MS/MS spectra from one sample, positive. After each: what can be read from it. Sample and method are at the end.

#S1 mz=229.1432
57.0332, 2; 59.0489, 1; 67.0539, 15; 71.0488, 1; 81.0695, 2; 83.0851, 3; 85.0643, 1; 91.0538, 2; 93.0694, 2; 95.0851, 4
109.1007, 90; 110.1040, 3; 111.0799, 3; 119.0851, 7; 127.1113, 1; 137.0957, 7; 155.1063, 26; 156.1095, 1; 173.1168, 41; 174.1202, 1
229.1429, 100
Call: Ion C12H21O4+, likely [M+H]+ of C12H20O4; structure open. Confidence 0.94. tR 4.5 min.
Annotated peaks: 67.0539: C5H7+ loss of C7H14O4; 95.0851: C7H11+ loss of C5H10O4; 109.1007: C8H13+ loss of C4H8O4; 119.0851: C9H11+ loss of C3H10O4; 137.0957: C9H13O+ loss of C3H8O3; 155.1063: C9H15O2+ loss of C3H6O2; 173.1168: C9H17O3+ loss of C3H4O; 229.1429: C12H21O4+ precursor

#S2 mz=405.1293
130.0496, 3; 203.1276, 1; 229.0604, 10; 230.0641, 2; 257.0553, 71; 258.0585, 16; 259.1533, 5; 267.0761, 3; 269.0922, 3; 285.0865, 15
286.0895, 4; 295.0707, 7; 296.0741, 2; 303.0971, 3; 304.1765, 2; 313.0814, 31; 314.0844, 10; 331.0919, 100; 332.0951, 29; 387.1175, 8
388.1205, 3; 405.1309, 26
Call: No annotation. tR 4.9 min.

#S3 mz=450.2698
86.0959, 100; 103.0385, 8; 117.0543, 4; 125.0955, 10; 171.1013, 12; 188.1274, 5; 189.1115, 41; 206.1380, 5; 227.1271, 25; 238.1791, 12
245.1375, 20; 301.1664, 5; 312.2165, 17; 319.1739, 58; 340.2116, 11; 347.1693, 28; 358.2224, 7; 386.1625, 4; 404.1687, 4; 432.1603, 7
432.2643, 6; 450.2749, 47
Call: Ion formula C21H40NO9+; adduct and structure open. Confidence 0.91. tR 4.6 min.
Annotated peaks: 86.0959: C5H12N+; 103.0385: C4H7O3+; 125.0955: C8H13O+; 171.1013: C9H15O3+; 188.1274: C9H18NO3+; 189.1115: C9H17O4+; 206.1380: C9H20NO4+; 227.1271: C12H19O4+; 238.1791: C14H24NO2+; 245.1375: C12H21O5+; 312.2165: C17H30NO4+ loss of C4H10O5; 319.1739: C15H27O7+ loss of C6H13NO2; 347.1693: C16H27O8+ loss of C5H13NO

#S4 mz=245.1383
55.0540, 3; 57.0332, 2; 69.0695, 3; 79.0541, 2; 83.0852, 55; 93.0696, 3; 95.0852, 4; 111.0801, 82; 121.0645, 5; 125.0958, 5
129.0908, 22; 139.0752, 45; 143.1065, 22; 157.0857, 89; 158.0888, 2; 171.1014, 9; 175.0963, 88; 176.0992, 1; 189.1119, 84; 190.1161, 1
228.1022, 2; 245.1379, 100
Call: Ion C12H21O5+, likely [M+H]+ of C12H20O5; structure open. Confidence 0.84. tR 4.9 min.
Annotated peaks: 83.0852: C6H11+ loss of C6H10O5; 95.0852: C7H11+ loss of C5H10O5; 111.0801: C7H11O+ loss of C5H10O4; 121.0645: C8H9O+ loss of C4H12O4; 125.0958: C8H13O+ loss of C4H8O4; 129.0908: C7H13O2+ loss of C5H8O3; 139.0752: C8H11O2+ loss of C4H10O3; 143.1065: C8H15O2+ loss of C4H6O3; 157.0857: C8H13O3+ loss of C4H8O2; 171.1014: C9H15O3+ loss of C3H6O2; 175.0963: C8H15O4+ loss of C4H6O; 189.1119: C9H17O4+ loss of C3H4O; 245.1379: C12H21O5+ precursor

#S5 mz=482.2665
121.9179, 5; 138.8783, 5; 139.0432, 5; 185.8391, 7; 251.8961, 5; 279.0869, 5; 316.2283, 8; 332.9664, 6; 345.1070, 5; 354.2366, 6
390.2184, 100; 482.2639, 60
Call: Not annotated. tR 4.8 min.

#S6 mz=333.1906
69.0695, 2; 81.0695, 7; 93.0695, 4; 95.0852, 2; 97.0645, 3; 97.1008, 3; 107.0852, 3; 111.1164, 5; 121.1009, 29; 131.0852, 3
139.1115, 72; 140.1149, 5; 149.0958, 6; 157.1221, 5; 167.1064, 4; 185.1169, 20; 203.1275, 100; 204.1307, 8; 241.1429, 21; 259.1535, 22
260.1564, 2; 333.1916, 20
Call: Ion C16H29O7+, likely [M+H]+ of C16H28O7; structure open. Confidence 0.93. tR 4.6 min.
Annotated peaks: 81.0695: C6H9+; 111.1164: C8H15+; 121.1009: C9H13+; 139.1115: C9H15O+ loss of C7H14O6; 149.0958: C10H13O+ loss of C6H16O6; 157.1221: C9H17O2+ loss of C7H12O5; 167.1064: C10H15O2+ loss of C6H14O5; 185.1169: C10H17O3+ loss of C6H12O4; 203.1275: C10H19O4+ loss of C6H10O3; 241.1429: C13H21O4+ loss of C3H8O3; 259.1535: C13H23O5+ loss of C3H6O2; 333.1916: C16H29O7+ precursor

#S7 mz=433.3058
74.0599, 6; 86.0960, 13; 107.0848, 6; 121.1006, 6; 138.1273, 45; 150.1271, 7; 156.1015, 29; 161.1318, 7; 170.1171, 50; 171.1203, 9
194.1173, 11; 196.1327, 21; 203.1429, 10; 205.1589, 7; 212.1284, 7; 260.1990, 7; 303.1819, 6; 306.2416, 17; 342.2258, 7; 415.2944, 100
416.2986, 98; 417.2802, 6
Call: Ion formula C25H41N2O4+; adduct and structure open. Confidence 0.99. tR 4.9 min.
Annotated peaks: 74.0599: C3H8NO+; 86.0960: C5H12N+; 107.0848: C8H11+; 121.1006: C9H13+; 138.1273: C9H16N+; 150.1271: C10H16N+; 156.1015: C8H14NO2+; 161.1318: C12H17+; 170.1171: C9H16NO2+; 194.1173: C11H16NO2+; 196.1327: C11H18NO2+; 203.1429: C14H19O+; 260.1990: C17H26NO+ loss of C8H15NO3; 306.2416: C19H32NO2+ loss of C6H9NO2; 415.2944: C25H39N2O3+ loss of H2O

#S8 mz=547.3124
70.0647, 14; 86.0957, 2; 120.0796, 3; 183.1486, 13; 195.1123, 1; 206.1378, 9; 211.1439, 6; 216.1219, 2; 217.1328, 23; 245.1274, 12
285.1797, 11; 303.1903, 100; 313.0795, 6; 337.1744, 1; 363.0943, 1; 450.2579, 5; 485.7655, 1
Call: Ion C28H43N4O7+, likely [M+H]+ of C28H42N4O7; structure open. Likely class: Polypeptides. Confidence 0.97. tR 4.2 min.
Annotated peaks: 70.0647: C4H8N+; 183.1486: C10H19N2O+; 206.1378: C9H20NO4+; 211.1439: C11H19N2O2+; 217.1328: C13H17N2O+; 245.1274: C14H17N2O2+; 285.1797: C14H25N2O4+; 303.1903: C14H27N2O5+; 450.2579: C23H36N3O6+ loss of C5H7NO

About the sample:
Source given for the study: environmental samples
MS platform: LTQ Orbitrap Elite
Method: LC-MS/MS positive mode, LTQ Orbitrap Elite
Latitude and longitude as deposited: 32.58 N, 117.13 W
Setting: surf zone
Site: Imperial Beach
Material: seawater or river water
Extract: PPL solid-phase extraction
Title: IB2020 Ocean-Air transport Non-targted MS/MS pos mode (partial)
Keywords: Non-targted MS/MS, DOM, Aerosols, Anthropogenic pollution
